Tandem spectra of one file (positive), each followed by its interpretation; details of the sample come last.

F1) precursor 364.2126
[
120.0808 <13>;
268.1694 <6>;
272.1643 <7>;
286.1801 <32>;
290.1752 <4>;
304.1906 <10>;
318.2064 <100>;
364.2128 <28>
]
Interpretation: C20H30NO5+; most likely C20H29NO5 as [M+H]+. No structure assigned. Class: Carboxylic acids and derivatives. Confidence 0.97. Observed at 237 s.
Annotated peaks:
364.2128 precursor
318.2064 C19H28NO3+ (CH2O2 lost)
304.1906 C18H26NO3+ (C2H4O2 lost)
290.1752 C17H24NO3+ (C3H6O2 lost)
286.1801 C18H24NO2+ (C2H6O3 lost)
272.1643 C17H22NO2+ (C3H8O3 lost)
268.1694 C18H22NO+ (C2H8O4 lost)
120.0808 C8H10N+

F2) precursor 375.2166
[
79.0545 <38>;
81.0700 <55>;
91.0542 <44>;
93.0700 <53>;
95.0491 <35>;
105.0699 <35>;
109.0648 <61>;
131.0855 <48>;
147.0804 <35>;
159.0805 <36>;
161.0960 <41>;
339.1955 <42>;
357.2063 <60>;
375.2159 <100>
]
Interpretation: The ion is C22H31O5+. Confidence 1.00. Observed at 238 s.
Annotated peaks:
375.2159 precursor
357.2063 C22H29O4+ (H2O lost)
339.1955 C22H27O3+ (2 H2O lost)
161.0960 C11H13O+
159.0805 C11H11O+
147.0804 C10H11O+
109.0648 C7H9O+
105.0699 C8H9+
95.0491 C6H7O+
93.0700 C7H9+
91.0542 C7H7+
81.0700 C6H9+
79.0545 C6H7+

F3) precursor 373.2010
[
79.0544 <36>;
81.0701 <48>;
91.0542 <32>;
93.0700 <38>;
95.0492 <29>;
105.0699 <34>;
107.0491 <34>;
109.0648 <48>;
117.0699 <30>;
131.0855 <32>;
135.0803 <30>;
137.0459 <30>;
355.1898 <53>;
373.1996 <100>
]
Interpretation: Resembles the [M+H]+ spectrum of Canrenoic acid (CC12CCC(=O)C=C1C=CC1C2CCC2(C)C1CCC2(O)CCC(=O)O, m/z 359.2217); the precursor differs by +O -H2. Likely C22H28O5, observed as [M+H]+. The formula is firmer than the structure. Observed at 238 s.
Annotated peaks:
373.1996 precursor
117.0699 C9H9+
109.0648 C7H9O+
107.0491 C7H7O+
105.0699 C8H9+
95.0492 C6H7O+
93.0700 C7H9+
91.0542 C7H7+
81.0701 C6H9+
79.0544 C6H7+

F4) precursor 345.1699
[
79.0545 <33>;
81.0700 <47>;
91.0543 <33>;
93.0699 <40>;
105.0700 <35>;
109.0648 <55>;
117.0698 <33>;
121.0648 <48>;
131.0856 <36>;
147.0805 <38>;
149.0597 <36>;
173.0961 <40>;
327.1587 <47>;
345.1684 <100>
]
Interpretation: The ion is C20H25O5+. Confidence 0.99. Observed at 242 s.
Annotated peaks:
345.1684 precursor
327.1587 C20H23O4+ (H2O lost)
173.0961 C12H13O+ (C8H12O4 lost)
149.0597 C9H9O2+ (C11H16O3 lost)
147.0805 C10H11O+ (C10H14O4 lost)
121.0648 C8H9O+
117.0698 C9H9+
109.0648 C7H9O+
105.0700 C8H9+
93.0699 C7H9+
91.0543 C7H7+
81.0700 C6H9+
79.0545 C6H7+

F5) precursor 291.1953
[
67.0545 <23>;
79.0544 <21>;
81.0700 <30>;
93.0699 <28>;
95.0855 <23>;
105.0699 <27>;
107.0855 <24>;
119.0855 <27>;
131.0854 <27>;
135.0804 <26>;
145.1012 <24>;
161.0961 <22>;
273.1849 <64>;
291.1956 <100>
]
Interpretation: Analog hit: Prostaglandin A1 | CCCCCC(O)C=CC1C=CC(=O)C1CCCCCCC(=O)O | [M+H-H2O]+ | delta -28.0313 | -C2H4. Ion formula C18H27O3+. Treat the relationship as a lead only. Observed at 245 s.
Annotated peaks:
291.1956 precursor
273.1849 C18H25O2+ (H2O lost)
161.0961 C11H13O+ (C7H14O2 lost)
119.0855 C9H11+ (C9H16O3 lost)
107.0855 C8H11+ (C10H16O3 lost)
105.0699 C8H9+ (C10H18O3 lost)
95.0855 C7H11+ (C11H16O3 lost)
93.0699 C7H9+ (C11H18O3 lost)
81.0700 C6H9+
79.0544 C6H7+
67.0545 C5H7+

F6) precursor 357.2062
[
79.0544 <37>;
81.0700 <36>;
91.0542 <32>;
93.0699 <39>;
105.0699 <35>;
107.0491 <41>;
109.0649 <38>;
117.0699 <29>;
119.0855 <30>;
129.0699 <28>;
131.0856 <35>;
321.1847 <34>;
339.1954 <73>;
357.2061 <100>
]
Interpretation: Level 3: related to the [M+H]+ ion of Plomestane, C#CCC12CCC(=O)C=C1CCC1C3CCC(=O)C3(C)CCC12, with +CH2O2 (+46.0055 Da). That gives C22H28O4 ([M+H]+). The formula is firmer than the structure. Observed at 246 s.
Annotated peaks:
357.2061 precursor
339.1954 C22H27O3+ (H2O lost)
321.1847 C22H25O2+ (2 H2O lost)
129.0699 C10H9+
119.0855 C9H11+
117.0699 C9H9+
109.0649 C7H9O+
107.0491 C7H7O+
105.0699 C8H9+
93.0699 C7H9+
91.0542 C7H7+
81.0700 C6H9+
79.0544 C6H7+

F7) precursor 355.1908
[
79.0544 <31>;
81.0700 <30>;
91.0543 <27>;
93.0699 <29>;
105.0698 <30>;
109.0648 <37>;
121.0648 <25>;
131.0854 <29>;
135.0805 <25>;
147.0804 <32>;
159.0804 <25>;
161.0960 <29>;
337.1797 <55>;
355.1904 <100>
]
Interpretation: Level 3: related to the [M+H]+ ion of Canrenoic acid, CC12CCC(=O)C=C1C=CC1C2CCC2(C)C1CCC2(O)CCC(=O)O, with -H4 (-4.0313 Da). So [M+H]+ of C22H26O4. The link is tentative. Observed at 246 s.
Annotated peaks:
355.1904 precursor
161.0960 C11H13O+ (C11H14O3 lost)
159.0804 C11H11O+ (C11H16O3 lost)
147.0804 C10H11O+
121.0648 C8H9O+
109.0648 C7H9O+
105.0698 C8H9+
93.0699 C7H9+
91.0543 C7H7+
81.0700 C6H9+
79.0544 C6H7+

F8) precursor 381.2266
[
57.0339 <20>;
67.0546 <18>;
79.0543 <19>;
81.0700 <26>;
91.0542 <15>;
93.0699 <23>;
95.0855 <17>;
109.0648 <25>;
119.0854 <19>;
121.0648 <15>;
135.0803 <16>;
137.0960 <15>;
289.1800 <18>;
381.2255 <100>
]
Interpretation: C21H33O6+; most likely C21H32O6 as [M+H]+. No structure assigned. Confidence 0.76. Observed at 247 s.
Annotated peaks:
381.2255 precursor
289.1800 C18H25O3+ (C3H8O3 lost)
137.0960 C9H13O+
121.0648 C8H9O+
119.0854 C9H11+
109.0648 C7H9O+
95.0855 C7H11+
93.0699 C7H9+
91.0542 C7H7+
81.0700 C6H9+
79.0543 C6H7+
67.0546 C5H7+
57.0339 C3H5O+

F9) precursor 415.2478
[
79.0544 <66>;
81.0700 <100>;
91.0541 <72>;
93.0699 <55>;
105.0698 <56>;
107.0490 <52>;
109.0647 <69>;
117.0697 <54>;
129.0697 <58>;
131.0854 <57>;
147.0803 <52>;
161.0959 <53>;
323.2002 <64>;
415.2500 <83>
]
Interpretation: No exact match. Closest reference: Bufarenogin, CC12CCC(O)CC1CCC1C2C(=O)C(O)C2(C)C(c3ccc(=O)oc3)CCC12O ([M+H]+ 417.2272), shifted by -1.9793 (+CH2 -O). So [M+H]+ of C25H34O5. The link is tentative. Observed at 252 s.
Annotated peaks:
415.2500 precursor
161.0959 C11H13O+
147.0803 C10H11O+
129.0697 C10H9+
117.0697 C9H9+
109.0647 C7H9O+
107.0490 C7H7O+
105.0698 C8H9+
93.0699 C7H9+
91.0541 C7H7+
81.0700 C6H9+
79.0544 C6H7+

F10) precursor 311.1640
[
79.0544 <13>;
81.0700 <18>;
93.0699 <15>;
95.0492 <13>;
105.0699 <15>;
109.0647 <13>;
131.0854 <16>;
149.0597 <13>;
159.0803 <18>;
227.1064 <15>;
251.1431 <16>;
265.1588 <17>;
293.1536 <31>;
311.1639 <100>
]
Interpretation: The ion is C20H23O3+. Confidence 1.00. Observed at 252 s.
Annotated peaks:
311.1639 precursor
293.1536 C20H21O2+ (H2O lost)
265.1588 C19H21O+ (CH2O2 lost)
251.1431 C18H19O+ (C2H4O2 lost)
227.1064 C15H15O2+ (C5H8O lost)
159.0803 C11H11O+ (C9H12O2 lost)
149.0597 C9H9O2+ (C11H14O lost)
109.0647 C7H9O+
105.0699 C8H9+
95.0492 C6H7O+
93.0699 C7H9+
81.0700 C6H9+
79.0544 C6H7+

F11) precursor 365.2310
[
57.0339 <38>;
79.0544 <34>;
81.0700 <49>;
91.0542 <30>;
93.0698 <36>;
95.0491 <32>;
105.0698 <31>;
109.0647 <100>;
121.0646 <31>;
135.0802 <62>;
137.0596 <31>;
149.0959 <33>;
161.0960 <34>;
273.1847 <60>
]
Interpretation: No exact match. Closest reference: 4-acetyloxy-8-(3-oxo-2-pent-2-enylcyclopenten-1-yl)octanoic acid, CCC=CCC1=C(CCCCC(CCC(=O)O)OC(C)=O)CCC1=O ([M+H]+ 351.2166), shifted by +14.0157 (+CH2). That gives C21H32O5 ([M+H]+). The scaffold is a hypothesis. Observed at 252 s.
Annotated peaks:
161.0960 C11H13O+
149.0959 C10H13O+
121.0646 C8H9O+
109.0647 C7H9O+
105.0698 C8H9+
95.0491 C6H7O+
93.0698 C7H9+
91.0542 C7H7+
81.0700 C6H9+
79.0544 C6H7+
57.0339 C3H5O+

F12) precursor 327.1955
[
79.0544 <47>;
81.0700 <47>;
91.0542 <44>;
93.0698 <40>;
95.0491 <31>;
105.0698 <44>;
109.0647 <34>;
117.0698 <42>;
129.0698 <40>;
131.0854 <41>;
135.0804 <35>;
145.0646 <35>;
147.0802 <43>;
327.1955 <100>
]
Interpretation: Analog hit: Etonogestrel | C#CC1(O)CCC2C3CCC4=CC(=O)CCC4C3C(=C)CC21CC | [M+H]+ | delta +1.9793 | +O -CH2. So [M+H]+ of C21H26O3. The formula is firmer than the structure. Observed at 254 s.
Annotated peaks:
327.1955 precursor
147.0802 C10H11O+ (C11H16O2 lost)
145.0646 C10H9O+ (C11H18O2 lost)
129.0698 C10H9+ (C11H18O3 lost)
117.0698 C9H9+
109.0647 C7H9O+
105.0698 C8H9+
95.0491 C6H7O+
93.0698 C7H9+
91.0542 C7H7+
81.0700 C6H9+
79.0544 C6H7+

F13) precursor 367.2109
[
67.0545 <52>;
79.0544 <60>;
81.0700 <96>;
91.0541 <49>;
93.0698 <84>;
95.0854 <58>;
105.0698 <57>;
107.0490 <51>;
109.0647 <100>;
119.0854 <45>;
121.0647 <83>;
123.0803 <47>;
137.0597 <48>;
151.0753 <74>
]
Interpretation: Tentative composition C20H31O6+. Confidence 0.77. Observed at 256 s.
Annotated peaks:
151.0753 C9H11O2+
137.0597 C8H9O2+
123.0803 C8H11O+
121.0647 C8H9O+
119.0854 C9H11+
109.0647 C7H9O+
107.0490 C7H7O+
105.0698 C8H9+
95.0854 C7H11+
93.0698 C7H9+
91.0541 C7H7+
81.0700 C6H9+
79.0544 C6H7+
67.0545 C5H7+

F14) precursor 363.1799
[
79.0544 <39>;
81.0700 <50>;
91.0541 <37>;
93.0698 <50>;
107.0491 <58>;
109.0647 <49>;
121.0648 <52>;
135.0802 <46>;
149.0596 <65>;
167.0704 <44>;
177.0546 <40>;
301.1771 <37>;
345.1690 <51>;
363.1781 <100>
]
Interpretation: The ion is C20H27O6+. Confidence 1.00. Observed at 256 s.
Annotated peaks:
363.1781 precursor
345.1690 C20H25O5+ (H2O lost)
177.0546 C10H9O3+ (C10H18O3 lost)
167.0704 C9H11O3+ (C11H16O3 lost)
149.0596 C9H9O2+
121.0648 C8H9O+
109.0647 C7H9O+
107.0491 C7H7O+
93.0698 C7H9+
91.0541 C7H7+
81.0700 C6H9+
79.0544 C6H7+

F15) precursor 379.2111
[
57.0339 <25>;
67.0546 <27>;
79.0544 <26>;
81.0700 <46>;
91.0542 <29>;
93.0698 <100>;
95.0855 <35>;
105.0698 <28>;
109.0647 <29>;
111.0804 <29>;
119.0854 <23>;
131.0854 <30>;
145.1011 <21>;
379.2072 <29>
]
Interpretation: C21H31O6+; most likely C21H30O6 as [M+H]+. No structure assigned. Confidence 0.74. Observed at 259 s.
Annotated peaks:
379.2072 precursor
119.0854 C9H11+
111.0804 C7H11O+
109.0647 C7H9O+
105.0698 C8H9+
95.0855 C7H11+
93.0698 C7H9+
91.0542 C7H7+
81.0700 C6H9+
79.0544 C6H7+
67.0546 C5H7+
57.0339 C3H5O+

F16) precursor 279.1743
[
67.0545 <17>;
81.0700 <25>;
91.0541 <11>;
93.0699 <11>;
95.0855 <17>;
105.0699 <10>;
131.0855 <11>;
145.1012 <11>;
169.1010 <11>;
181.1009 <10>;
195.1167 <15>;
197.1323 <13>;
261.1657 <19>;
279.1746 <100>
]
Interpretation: The ion is C20H23O+. Confidence 0.99. Observed at 259 s.
Annotated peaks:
279.1746 precursor
197.1323 C15H17+ (C5H6O lost)
195.1167 C15H15+ (C5H8O lost)
181.1009 C14H13+ (C6H10O lost)
169.1010 C13H13+ (C7H10O lost)
105.0699 C8H9+ (C12H14O lost)
95.0855 C7H11+ (C13H12O lost)
93.0699 C7H9+ (C13H14O lost)
91.0541 C7H7+ (C13H16O lost)
81.0700 C6H9+ (C14H14O lost)
67.0545 C5H7+

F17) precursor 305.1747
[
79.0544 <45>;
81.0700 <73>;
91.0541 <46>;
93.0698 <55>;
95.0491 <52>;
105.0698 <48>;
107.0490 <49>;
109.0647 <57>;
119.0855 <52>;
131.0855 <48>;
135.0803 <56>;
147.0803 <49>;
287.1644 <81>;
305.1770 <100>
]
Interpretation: No confident match or formula. Observed at 260 s.

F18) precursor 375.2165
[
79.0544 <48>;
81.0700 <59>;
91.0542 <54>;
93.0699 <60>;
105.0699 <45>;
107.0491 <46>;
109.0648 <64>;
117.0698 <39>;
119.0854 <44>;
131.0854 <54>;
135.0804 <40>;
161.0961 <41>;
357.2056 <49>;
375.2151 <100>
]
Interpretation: The ion is C22H31O5+. Confidence 1.00. Observed at 260 s.
Annotated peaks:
375.2151 precursor
357.2056 C22H29O4+ (H2O lost)
161.0961 C11H13O+
119.0854 C9H11+
117.0698 C9H9+
109.0648 C7H9O+
107.0491 C7H7O+
105.0699 C8H9+
93.0699 C7H9+
91.0542 C7H7+
81.0700 C6H9+
79.0544 C6H7+

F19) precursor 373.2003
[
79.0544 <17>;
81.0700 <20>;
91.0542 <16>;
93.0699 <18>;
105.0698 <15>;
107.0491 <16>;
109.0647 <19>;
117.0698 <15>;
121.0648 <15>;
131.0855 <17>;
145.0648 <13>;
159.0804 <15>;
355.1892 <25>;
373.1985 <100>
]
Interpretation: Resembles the [M+H]+ spectrum of Canrenoic acid (CC12CCC(=O)C=C1C=CC1C2CCC2(C)C1CCC2(O)CCC(=O)O, m/z 359.2217); the precursor differs by +O -H2. So [M+H]+ of C22H28O5. The formula is firmer than the structure. Observed at 261 s.
Annotated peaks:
373.1985 precursor
159.0804 C11H11O+
145.0648 C10H9O+
121.0648 C8H9O+
117.0698 C9H9+
109.0647 C7H9O+
107.0491 C7H7O+
105.0698 C8H9+
93.0699 C7H9+
91.0542 C7H7+
81.0700 C6H9+
79.0544 C6H7+

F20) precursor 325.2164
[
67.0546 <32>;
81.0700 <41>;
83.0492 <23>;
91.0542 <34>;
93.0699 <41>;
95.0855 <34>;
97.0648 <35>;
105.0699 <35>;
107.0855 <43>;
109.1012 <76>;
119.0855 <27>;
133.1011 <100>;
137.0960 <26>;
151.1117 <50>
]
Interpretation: The ion is C22H29O2+. Confidence 0.99. Observed at 265 s.
Annotated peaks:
151.1117 C10H15O+ (C12H14O lost)
137.0960 C9H13O+ (C13H16O lost)
119.0855 C9H11+
109.1012 C8H13+
107.0855 C8H11+
105.0699 C8H9+
97.0648 C6H9O+
95.0855 C7H11+
93.0699 C7H9+
91.0542 C7H7+
83.0492 C5H7O+
81.0700 C6H9+
67.0546 C5H7+

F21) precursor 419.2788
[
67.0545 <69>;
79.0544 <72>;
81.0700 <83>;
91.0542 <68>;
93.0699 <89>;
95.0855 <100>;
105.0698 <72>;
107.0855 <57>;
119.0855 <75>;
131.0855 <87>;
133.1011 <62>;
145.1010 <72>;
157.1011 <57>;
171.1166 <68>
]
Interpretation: The ion is C25H39O5+. Confidence 1.00. Observed at 266 s.
Annotated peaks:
171.1166 C13H15+
157.1011 C12H13+
119.0855 C9H11+
107.0855 C8H11+
105.0698 C8H9+
95.0855 C7H11+
93.0699 C7H9+
91.0542 C7H7+
81.0700 C6H9+
79.0544 C6H7+
67.0545 C5H7+

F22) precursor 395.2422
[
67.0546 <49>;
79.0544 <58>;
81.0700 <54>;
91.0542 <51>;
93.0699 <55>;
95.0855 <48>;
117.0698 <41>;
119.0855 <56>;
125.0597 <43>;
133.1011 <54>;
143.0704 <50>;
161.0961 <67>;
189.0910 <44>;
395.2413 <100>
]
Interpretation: The ion is C22H35O6+. Confidence 0.99. Observed at 271 s.
Annotated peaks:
395.2413 precursor
189.0910 C12H13O2+
161.0961 C11H13O+
143.0704 C7H11O3+
125.0597 C7H9O2+
119.0855 C9H11+
117.0698 C9H9+
95.0855 C7H11+
93.0699 C7H9+
91.0542 C7H7+
81.0700 C6H9+
79.0544 C6H7+
67.0546 C5H7+

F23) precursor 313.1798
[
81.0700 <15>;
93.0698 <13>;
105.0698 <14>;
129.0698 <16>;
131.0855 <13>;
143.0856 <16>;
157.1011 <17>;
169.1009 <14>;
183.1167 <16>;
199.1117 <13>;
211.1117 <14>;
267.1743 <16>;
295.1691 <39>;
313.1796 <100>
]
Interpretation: Level 3: related to the [M+H-2H2O]+ ion of Prostaglandin E2, CCCCCC(O)C=CC1C(O)CC(=O)C1CC=CCCCC(=O)O, with -H4 (-4.0313 Da). That gives C20H25O3+. Treat the relationship as a lead only. Observed at 272 s.
Annotated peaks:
313.1796 precursor
295.1691 C20H23O2+ (H2O lost)
267.1743 C19H23O+ (CH2O2 lost)
211.1117 C15H15O+ (C5H10O2 lost)
183.1167 C14H15+ (C6H10O3 lost)
169.1009 C13H13+ (C7H12O3 lost)
157.1011 C12H13+ (C8H12O3 lost)
143.0856 C11H11+ (C9H14O3 lost)
129.0698 C10H9+ (C10H16O3 lost)
105.0698 C8H9+
93.0698 C7H9+
81.0700 C6H9+

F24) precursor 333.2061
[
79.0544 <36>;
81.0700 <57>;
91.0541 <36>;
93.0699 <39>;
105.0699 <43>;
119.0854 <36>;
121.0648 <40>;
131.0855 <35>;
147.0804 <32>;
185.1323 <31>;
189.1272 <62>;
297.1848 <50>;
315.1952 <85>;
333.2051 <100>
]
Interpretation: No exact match. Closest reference: Prostaglandin A1, CCCCCC(O)C=CC1C=CC(=O)C1CCCCCCC(=O)O ([M+H-H2O]+ 319.2268), shifted by +13.9793 (+O -H2). That gives C20H29O4+. Most simply CH2 oxidized to a carbonyl, position undetermined. The link is tentative. Observed at 272 s.
Annotated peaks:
333.2051 precursor
315.1952 C20H27O3+ (H2O lost)
297.1848 C20H25O2+ (2 H2O lost)
189.1272 C13H17O+ (C7H12O3 lost)
185.1323 C14H17+ (C6H12O4 lost)
147.0804 C10H11O+ (C10H18O3 lost)
121.0648 C8H9O+
119.0854 C9H11+
105.0699 C8H9+
93.0699 C7H9+
91.0541 C7H7+
81.0700 C6H9+
79.0544 C6H7+

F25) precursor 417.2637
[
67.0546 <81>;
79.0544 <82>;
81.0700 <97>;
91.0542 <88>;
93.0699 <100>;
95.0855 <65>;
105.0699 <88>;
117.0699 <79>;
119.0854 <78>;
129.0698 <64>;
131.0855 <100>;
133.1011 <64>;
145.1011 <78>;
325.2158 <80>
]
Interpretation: The ion is C25H37O5+. Confidence 0.99. Observed at 275 s.
Annotated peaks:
325.2158 C22H29O2+ (C3H8O3 lost)
129.0698 C10H9+
119.0854 C9H11+
117.0699 C9H9+
105.0699 C8H9+
95.0855 C7H11+
93.0699 C7H9+
91.0542 C7H7+
81.0700 C6H9+
79.0544 C6H7+
67.0546 C5H7+

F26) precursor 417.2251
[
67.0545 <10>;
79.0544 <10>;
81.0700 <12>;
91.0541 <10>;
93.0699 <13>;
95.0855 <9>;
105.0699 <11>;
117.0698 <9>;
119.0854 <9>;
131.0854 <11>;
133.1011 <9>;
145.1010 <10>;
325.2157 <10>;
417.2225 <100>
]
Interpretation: C22H34NaO6+; most likely C22H34O6 as [M+Na]+. No structure assigned. Confidence 0.95. Observed at 275 s.
Ranked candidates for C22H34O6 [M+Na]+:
delta5-8-neurof, CCC=CCC=CCC=CCC1OC(C(O)C=CC(O)CCC(=O)O)CC1O (7%)
CCC=CCC=CCC(O)C=CC1OC(C(O)CC=CCCC(=O)O)CC1O (7%)
delta18-13-NeuroF, CCC(O)C=CC(O)C1CC(O)C(CC=CCC=CCC=CCCC(=O)O)O1 (7%)
CCC(O)C=CC1OC(C(O)CC=CCC=CCC=CCCC(=O)O)CC1O (6%)
CCC1OC(C(O)C=CC(O)CC=CCC=CCC=CCCC(=O)O)CC1O (5%)
not listed (68%)
Annotated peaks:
417.2225 precursor
325.2157 C22H29O2+ (H5NaO4 lost)
119.0854 C9H11+
117.0698 C9H9+
105.0699 C8H9+
95.0855 C7H11+
93.0699 C7H9+
91.0541 C7H7+
81.0700 C6H9+
79.0544 C6H7+
67.0545 C5H7+

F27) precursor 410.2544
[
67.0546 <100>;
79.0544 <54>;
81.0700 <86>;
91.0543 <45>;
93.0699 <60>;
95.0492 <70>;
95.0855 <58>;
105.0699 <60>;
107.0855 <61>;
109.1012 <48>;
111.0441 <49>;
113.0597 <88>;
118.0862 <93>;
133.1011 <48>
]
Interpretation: The ion is C22H36NO6+. Confidence 0.98. Observed at 280 s.
Annotated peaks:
113.0597 C6H9O2+
111.0441 C6H7O2+
109.1012 C8H13+
107.0855 C8H11+
105.0699 C8H9+
95.0855 C7H11+
95.0492 C6H7O+
93.0699 C7H9+
91.0543 C7H7+
81.0700 C6H9+
79.0544 C6H7+
67.0546 C5H7+

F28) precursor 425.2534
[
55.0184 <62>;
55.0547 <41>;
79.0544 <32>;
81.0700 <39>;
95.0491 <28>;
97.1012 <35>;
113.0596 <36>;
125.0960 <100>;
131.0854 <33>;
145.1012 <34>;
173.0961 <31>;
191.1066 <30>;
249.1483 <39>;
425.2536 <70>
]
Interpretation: The ion is C23H37O7+. Confidence 0.99. Observed at 285 s.
Annotated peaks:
425.2536 precursor
249.1483 C15H21O3+ (C8H16O4 lost)
191.1066 C12H15O2+
173.0961 C12H13O+
125.0960 C8H13O+
113.0596 C6H9O2+
97.1012 C7H13+
95.0491 C6H7O+
81.0700 C6H9+
79.0544 C6H7+
55.0547 C4H7+
55.0184 C3H3O+

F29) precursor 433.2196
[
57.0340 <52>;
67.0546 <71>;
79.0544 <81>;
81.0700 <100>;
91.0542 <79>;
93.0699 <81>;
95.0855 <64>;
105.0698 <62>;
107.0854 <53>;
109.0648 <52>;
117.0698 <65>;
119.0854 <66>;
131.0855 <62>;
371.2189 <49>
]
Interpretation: The ion is C22H34NaO7+. Another ion of the same compound would help confirm this. Confidence 0.90. Observed at 286 s.
Annotated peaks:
371.2189 C21H32NaO4+ (CH2O3 lost)
119.0854 C9H11+
117.0698 C9H9+
109.0648 C7H9O+
107.0854 C8H11+
105.0698 C8H9+
95.0855 C7H11+
93.0699 C7H9+
91.0542 C7H7+
81.0700 C6H9+
79.0544 C6H7+
67.0546 C5H7+
57.0340 C3H5O+

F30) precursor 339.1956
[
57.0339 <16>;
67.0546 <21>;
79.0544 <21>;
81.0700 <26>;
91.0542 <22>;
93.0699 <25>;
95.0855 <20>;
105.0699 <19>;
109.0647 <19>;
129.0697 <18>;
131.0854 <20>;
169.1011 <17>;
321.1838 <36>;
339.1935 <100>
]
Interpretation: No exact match. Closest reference: Etonogestrel, C#CC1(O)CCC2C3CC=C4CC(=O)CCC4C3C(=C)CC21CC ([M+H]+ 325.2162), shifted by +13.9793 (+O -H2). That gives C22H26O3 ([M+H]+). Treat the relationship as a lead only. Observed at 288 s.
Annotated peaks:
339.1935 precursor
321.1838 C22H25O2+ (H2O lost)
169.1011 C13H13+ (C9H14O3 lost)
129.0697 C10H9+
109.0647 C7H9O+
105.0699 C8H9+
95.0855 C7H11+
93.0699 C7H9+
91.0542 C7H7+
81.0700 C6H9+
79.0544 C6H7+
67.0546 C5H7+

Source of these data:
Source given for the study: environmental samples
MS platform: Q Exactive
Sample: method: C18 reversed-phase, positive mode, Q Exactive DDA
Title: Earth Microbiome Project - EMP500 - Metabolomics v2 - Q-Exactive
